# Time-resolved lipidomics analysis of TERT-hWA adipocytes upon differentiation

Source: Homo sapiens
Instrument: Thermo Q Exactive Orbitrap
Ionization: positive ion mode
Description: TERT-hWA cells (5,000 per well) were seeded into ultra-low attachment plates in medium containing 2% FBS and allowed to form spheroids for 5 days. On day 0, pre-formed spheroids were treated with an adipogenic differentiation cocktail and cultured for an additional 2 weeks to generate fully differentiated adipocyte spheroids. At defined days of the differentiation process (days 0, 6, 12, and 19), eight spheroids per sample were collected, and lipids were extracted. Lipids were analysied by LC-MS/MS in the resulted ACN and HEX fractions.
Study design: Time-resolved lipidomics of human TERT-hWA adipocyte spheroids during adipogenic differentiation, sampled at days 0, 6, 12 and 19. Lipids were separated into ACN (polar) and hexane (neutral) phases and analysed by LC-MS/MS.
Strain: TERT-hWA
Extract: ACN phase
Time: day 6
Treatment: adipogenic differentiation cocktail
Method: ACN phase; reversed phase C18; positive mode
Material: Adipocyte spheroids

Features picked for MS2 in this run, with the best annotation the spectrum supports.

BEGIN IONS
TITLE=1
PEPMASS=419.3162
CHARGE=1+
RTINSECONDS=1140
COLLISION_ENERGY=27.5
57.0708 293 C4H9+
71.0864 724 C5H11+
85.1019 302 C6H13+
85.1043 39
97.0059 50
97.0088 35
107.0497 999 C7H7O+
124.8836 22
143.8763 26
147.9987 48
149.0237 356 C8H5O3+
149.0601 135 C9H9O2+
191.0706 66 C11H11O3+
209.0813 57 C11H13O4+
274.0325 23
307.1111 27
317.9219 27
END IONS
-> Likely formula C26H42O4 ([M+H]+, ion C26H43O4+).

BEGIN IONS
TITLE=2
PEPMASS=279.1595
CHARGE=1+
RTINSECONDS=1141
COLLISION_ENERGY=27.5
57.0708 193 C4H9+
149.0237 999 C8H5O3+
167.0343 50 C8H7O4+
191.0707 123 C11H11O3+ (C5H12O lost)
209.0813 170 C11H13O4+ (C5H10 lost)
END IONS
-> Likely formula C16H22O4 ([M+H]+, ion C16H23O4+). Likely class: Benzene and substituted derivatives.
Structure candidates for C16H22O4 [M+H]+, most likely first: 2-O-pentan-2-yl 1-O-propyl benzene-1,2-dicarboxylate, CCCOC(=O)c1ccccc1C(=O)OC(C)CCC (0.06) | Dibutyl phthalate, CCCCOC(=O)c1ccccc1C(=O)OCCCC (0.04) | Diisobutyl phthalate, CC(C)COC(=O)c1ccccc1C(=O)OCC(C)C (0.03) | something else (0.87)

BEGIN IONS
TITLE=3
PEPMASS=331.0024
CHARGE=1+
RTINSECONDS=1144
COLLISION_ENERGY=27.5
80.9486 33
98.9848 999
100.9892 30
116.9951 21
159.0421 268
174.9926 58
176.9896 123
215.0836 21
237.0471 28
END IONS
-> No annotation.

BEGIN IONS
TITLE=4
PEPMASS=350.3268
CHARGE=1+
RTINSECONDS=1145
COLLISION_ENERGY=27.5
57.0707 120 C4H9+
59.9273 35
71.0863 153 C5H11+
74.0972 51
85.1019 84 C6H13+
87.0448 31
88.9748 32
89.0604 651
97.0059 44
97.0083 66
107.0708 88 C4H11O3+
123.1172 53 C9H15+
128.9538 117
133.0863 149
145.1227 36
149.0230 41
150.1704 42
151.0968 999 C6H15O4+
164.9208 60
171.1385 45 C10H19O2+
229.9775 43
249.2963 41
END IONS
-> Likely formula C19H40O4 ([M+NH4]+, ion C19H44NO4+).
Structure candidates for C19H40O4 [M+NH4]+, most likely first: 2-[2-(2-tridecoxyethoxy)ethoxy]ethanol, CCCCCCCCCCCCCOCCOCCOCCO (0.50) | 2-[2-(2-tridecan-2-yloxyethoxy)ethoxy]ethanol, CCCCCCCCCCCC(C)OCCOCCOCCO (0.07) | 2-[2-[2-(11-methyldodecoxy)ethoxy]ethoxy]ethanol, CC(C)CCCCCCCCCCOCCOCCOCCO (0.03) | something else (0.40)

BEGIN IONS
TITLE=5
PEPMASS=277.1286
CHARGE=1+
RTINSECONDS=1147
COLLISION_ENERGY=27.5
80.9486 72
82.9456 53
90.9773 34
97.0061 39
105.0188 31 C3H5O4+
129.0188 39 C5H5O4+
133.0499 88 C5H9O4+
149.0236 26
157.0499 999 C7H9O4+
203.0917 20 C9H15O5+ (C3H6O2 lost)
217.1074 77
END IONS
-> Level 2: Triethyl citrate | C12H20O7 | [M+H]+ | CCOC(=O)CC(O)(CC(=O)OCC)C(=O)OCC

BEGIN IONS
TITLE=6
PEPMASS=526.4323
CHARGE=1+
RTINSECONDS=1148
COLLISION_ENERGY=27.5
61.0656 30
69.0708 41 C5H9+
85.1019 35
87.0448 29
89.0604 883
97.0058 66
97.0090 66
107.0709 53 C4H11O3+
128.9539 285
133.0863 999
149.1176 141 C7H17O3+
177.1126 178
206.8946 40
216.9231 50
264.9292 59
327.2017 141 C14H31O8+
384.0326 31
519.7944 36
END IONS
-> Likely formula C27H56O8 ([M+NH4]+, ion C27H60NO8+). Likely class: Organooxygen compounds.
Structure candidates for C27H56O8 [M+NH4]+, most likely first: CCCCCCCCCCCCCOCCOCCOCCOCCOCCOCCOCCO (0.27) | CC(C)CCCCCCCCCCOCCOCCOCCOCCOCCOCCOCCO (0.07) | CCCCCCCCCCCC(C)OCCOCCOCCOCCOCCOCCOCCO (in silico) (0.04) | something else (0.62)

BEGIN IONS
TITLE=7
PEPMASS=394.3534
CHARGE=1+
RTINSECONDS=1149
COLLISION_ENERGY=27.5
57.0708 38
62.9826 39
69.0706 53 C5H9+
71.0863 70 C5H11+
80.9485 46
85.0654 48 C5H9O+
85.1019 51 C6H13+
87.0812 37
89.0604 819
97.0072 193
107.0708 167 C4H11O3+
116.1438 38
119.8402 36
133.0863 745
149.0238 60
149.1175 118 C7H17O3+
151.0278 44
151.0970 96 C6H15O4+
177.1125 161
195.1232 999 C8H19O5+
287.0262 37
394.3477 105
END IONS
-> Likely formula C21H44O5 ([M+NH4]+, ion C21H48NO5+).
Structure candidates for C21H44O5 [M+NH4]+, most likely first: 2-[2-[2-(2-tridecoxyethoxy)ethoxy]ethoxy]ethanol, CCCCCCCCCCCCCOCCOCCOCCOCCO (0.13) | 2-[2-[2-(2-tridecan-7-yloxyethoxy)ethoxy]ethoxy]ethanol, CCCCCCC(CCCCCC)OCCOCCOCCOCCO (0.06) | CCCCCCCCCCCC(C)OCCOCCOCCOCCO (in silico) (0.04) | something else (0.77)

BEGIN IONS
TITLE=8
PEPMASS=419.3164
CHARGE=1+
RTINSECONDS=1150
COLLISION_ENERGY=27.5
52.0074 23
57.0708 289 C4H9+
71.0863 611 C5H11+
72.0614 24
80.9488 27
82.9455 26
85.1019 340 C6H13+
86.0791 23
97.0065 100
107.0497 999 C7H7O+
121.0651 47 C8H9O+
147.0036 26
149.0236 331 C8H5O3+
149.0600 89 C9H9O2+
164.9211 52
187.2182 25
191.0707 79 C11H11O3+
209.0812 74 C11H13O4+
281.0145 26
307.1096 36
325.7352 26
371.7596 23
END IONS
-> Likely formula C26H42O4 ([M+H]+, ion C26H43O4+).

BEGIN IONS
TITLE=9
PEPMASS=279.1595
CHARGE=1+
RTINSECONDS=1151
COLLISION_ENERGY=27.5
57.0708 172 C4H9+
149.0237 999 C8H5O3+
167.0343 44 C8H7O4+
191.0707 122 C11H11O3+ (C5H12O lost)
209.0813 163 C11H13O4+ (C5H10 lost)
END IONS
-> Likely formula C16H22O4 ([M+H]+, ion C16H23O4+).
Structure candidates for C16H22O4 [M+H]+, most likely first: 2-O-pentan-2-yl 1-O-propyl benzene-1,2-dicarboxylate, CCCOC(=O)c1ccccc1C(=O)OC(C)CCC (0.06) | Dibutyl phthalate, CCCCOC(=O)c1ccccc1C(=O)OCCCC (0.04) | Diisobutyl phthalate, CC(C)COC(=O)c1ccccc1C(=O)OCC(C)C (0.03) | something else (0.87)

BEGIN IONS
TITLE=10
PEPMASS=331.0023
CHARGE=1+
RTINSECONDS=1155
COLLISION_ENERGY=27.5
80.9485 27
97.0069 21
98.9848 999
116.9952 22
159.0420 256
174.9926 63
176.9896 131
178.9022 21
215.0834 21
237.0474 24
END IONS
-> Unknown.

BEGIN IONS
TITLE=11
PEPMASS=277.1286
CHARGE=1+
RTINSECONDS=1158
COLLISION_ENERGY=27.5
80.9486 68
82.9456 73
90.9772 25
97.0077 37
105.0188 33 C3H5O4+
115.0393 22 C5H7O3+
129.0184 47 C5H5O4+
133.0498 96 C5H9O4+
149.0237 47
157.0135 22
157.0499 999 C7H9O4+
217.1074 72
END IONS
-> Level 2: Triethyl citrate | C12H20O7 | [M+H]+ | CCOC(=O)CC(O)(CC(=O)OCC)C(=O)OCC Stereochemistry is not determined.

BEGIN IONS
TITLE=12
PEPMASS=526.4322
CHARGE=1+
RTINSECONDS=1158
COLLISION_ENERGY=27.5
71.0863 47 C5H11+
89.0604 827
94.9334 35
97.0056 71
97.0087 80
107.0709 81 C4H11O3+
121.1227 42
128.9539 213
133.0863 999
149.1176 191 C7H17O3+
177.1126 324
198.2060 35
221.1391 38
224.8164 41
237.2159 34
283.1759 58 C12H27O7+
316.8916 40
327.2014 153 C14H31O8+
389.1942 38
409.2555 41
END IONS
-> Likely formula C27H56O8 ([M+NH4]+, ion C27H60NO8+).
Structure candidates for C27H56O8 [M+NH4]+, most likely first: CCCCCCCCCCCCCOCCOCCOCCOCCOCCOCCOCCO (0.27) | CC(C)CCCCCCCCCCOCCOCCOCCOCCOCCOCCOCCO (0.07) | CCCCCCCCCCCC(C)OCCOCCOCCOCCOCCOCCOCCO (in silico) (0.04) | something else (0.62)

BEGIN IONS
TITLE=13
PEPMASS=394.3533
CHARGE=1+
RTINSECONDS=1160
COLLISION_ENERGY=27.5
57.0708 99 C4H9+
71.0863 76 C5H11+
77.0349 31
80.9486 45
82.9457 40
89.0604 674
97.0082 144
104.9273 31
107.0709 180 C4H11O3+
133.0863 625
149.0241 38
149.1176 106 C7H17O3+
150.0268 34
151.0968 142 C6H15O4+
177.1125 174
180.9222 32
195.1232 999 C8H19O5+
226.7976 33
227.2014 53
251.0475 36
307.7855 35
377.2633 55
END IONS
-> Likely formula C21H44O5 ([M+NH4]+, ion C21H48NO5+).
Structure candidates for C21H44O5 [M+NH4]+, most likely first: 2-[2-[2-(2-tridecoxyethoxy)ethoxy]ethoxy]ethanol, CCCCCCCCCCCCCOCCOCCOCCOCCO (0.13) | 2-[2-[2-(2-tridecan-7-yloxyethoxy)ethoxy]ethoxy]ethanol, CCCCCCC(CCCCCC)OCCOCCOCCOCCO (0.06) | CCCCCCCCCCCC(C)OCCOCCOCCOCCO (in silico) (0.04) | something else (0.77)

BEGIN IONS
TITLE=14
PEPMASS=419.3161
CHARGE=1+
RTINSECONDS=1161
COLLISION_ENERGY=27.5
54.0427 21
57.0708 300 C4H9+
68.9167 22
71.0864 499 C5H11+
72.9040 22
85.1019 282 C6H13+
97.0063 44
107.0497 999 C7H7O+
121.0652 41 C8H9O+
149.0237 300 C8H5O3+
149.0602 101 C9H9O2+
164.9215 30
167.0345 32
191.0709 43 C11H11O3+
209.0813 71 C11H13O4+
251.0464 24
307.1075 24
341.2701 21
END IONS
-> Likely formula C26H42O4 ([M+H]+, ion C26H43O4+).

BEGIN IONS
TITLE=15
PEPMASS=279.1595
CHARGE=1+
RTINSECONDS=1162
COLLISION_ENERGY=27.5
57.0708 181 C4H9+
149.0237 999 C8H5O3+
167.0342 52 C8H7O4+
191.0706 115 C11H11O3+ (C5H12O lost)
209.0812 164 C11H13O4+ (C5H10 lost)
END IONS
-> Likely formula C16H22O4 ([M+H]+, ion C16H23O4+).
Structure candidates for C16H22O4 [M+H]+, most likely first: 2-O-pentan-2-yl 1-O-propyl benzene-1,2-dicarboxylate, CCCOC(=O)c1ccccc1C(=O)OC(C)CCC (0.06) | Dibutyl phthalate, CCCCOC(=O)c1ccccc1C(=O)OCCCC (0.04) | Diisobutyl phthalate, CC(C)COC(=O)c1ccccc1C(=O)OCC(C)C (0.03) | something else (0.87)

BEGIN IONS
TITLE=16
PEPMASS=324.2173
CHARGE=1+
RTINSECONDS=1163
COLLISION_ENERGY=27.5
57.0708 274 C4H9+
59.0499 195 C3H7O+
66.0205 719
66.0225 528
74.0971 102
83.0864 155 C6H11+
87.0447 151 C4H7O2+
89.0604 704
97.0084 321
101.0603 175 C5H9O2+
101.0967 188 C6H13O+
115.0758 225 C6H11O2+
119.1072 121 C6H15O2+
133.0860 143
145.1230 165 C8H17O2+
149.0236 999 C8H5O3+
149.1175 131 C7H17O3+
191.0711 162
209.0818 228 C11H13O4+
217.7460 124
228.0126 100
251.1863 145
END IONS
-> Ion formula C18H30NO4+; adduct and structure open.

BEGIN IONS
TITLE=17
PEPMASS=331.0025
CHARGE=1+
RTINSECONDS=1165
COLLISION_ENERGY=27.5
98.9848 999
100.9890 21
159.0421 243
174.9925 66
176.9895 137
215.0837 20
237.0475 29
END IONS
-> Unknown.

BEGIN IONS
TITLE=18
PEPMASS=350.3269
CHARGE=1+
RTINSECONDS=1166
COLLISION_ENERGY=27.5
57.0707 107 C4H9+
71.0863 158 C5H11+
74.0971 86
85.1019 88 C6H13+
89.0604 814
97.0084 95
102.1284 60
107.0708 161 C4H11O3+
111.1177 34
128.9539 94
133.0863 211
142.1210 35
151.0968 999 C6H15O4+
164.9208 52
171.1388 38
184.8867 39
256.8789 41
287.1366 40
END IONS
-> Likely formula C19H40O4 ([M+NH4]+, ion C19H44NO4+).
Structure candidates for C19H40O4 [M+NH4]+, most likely first: 2-[2-(2-tridecoxyethoxy)ethoxy]ethanol, CCCCCCCCCCCCCOCCOCCOCCO (0.50) | 2-[2-(2-tridecan-2-yloxyethoxy)ethoxy]ethanol, CCCCCCCCCCCC(C)OCCOCCOCCO (0.07) | 2-[2-[2-(11-methyldodecoxy)ethoxy]ethoxy]ethanol, CC(C)CCCCCCCCCCOCCOCCOCCO (0.03) | something else (0.40)

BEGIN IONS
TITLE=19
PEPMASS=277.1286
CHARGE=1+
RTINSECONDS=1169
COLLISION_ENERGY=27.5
80.9485 71
82.9457 67
90.9772 21
129.0184 35 C5H5O4+
133.0499 100 C5H9O4+
149.0235 33
157.0134 23
157.0499 999 C7H9O4+
185.0448 23
203.0918 20 C9H15O5+ (C3H6O2 lost)
217.1073 77
END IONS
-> Level 2: Triethyl citrate | C12H20O7 | [M+H]+ | CCOC(=O)CC(O)(CC(=O)OCC)C(=O)OCC

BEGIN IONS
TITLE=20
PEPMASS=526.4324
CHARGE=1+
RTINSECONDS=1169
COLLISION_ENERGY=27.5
87.0447 77 C4H7O2+
89.0604 997
97.0056 118
97.0090 89
107.0708 39
116.9884 36
120.0608 33
128.9539 285
133.0863 999
140.9142 33
149.1177 120 C7H17O3+
151.0975 31
151.9660 33
177.1126 209
216.9237 37
264.9288 43
270.9068 35
327.2015 176 C14H31O8+
329.1778 37
336.1857 40
428.3829 36
END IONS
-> Likely formula C27H56O8 ([M+NH4]+, ion C27H60NO8+).
Structure candidates for C27H56O8 [M+NH4]+, most likely first: CCCCCCCCCCCCCOCCOCCOCCOCCOCCOCCOCCO (0.27) | CC(C)CCCCCCCCCCOCCOCCOCCOCCOCCOCCOCCO (0.07) | CCCCCCCCCCCC(C)OCCOCCOCCOCCOCCOCCOCCO (in silico) (0.04) | something else (0.62)
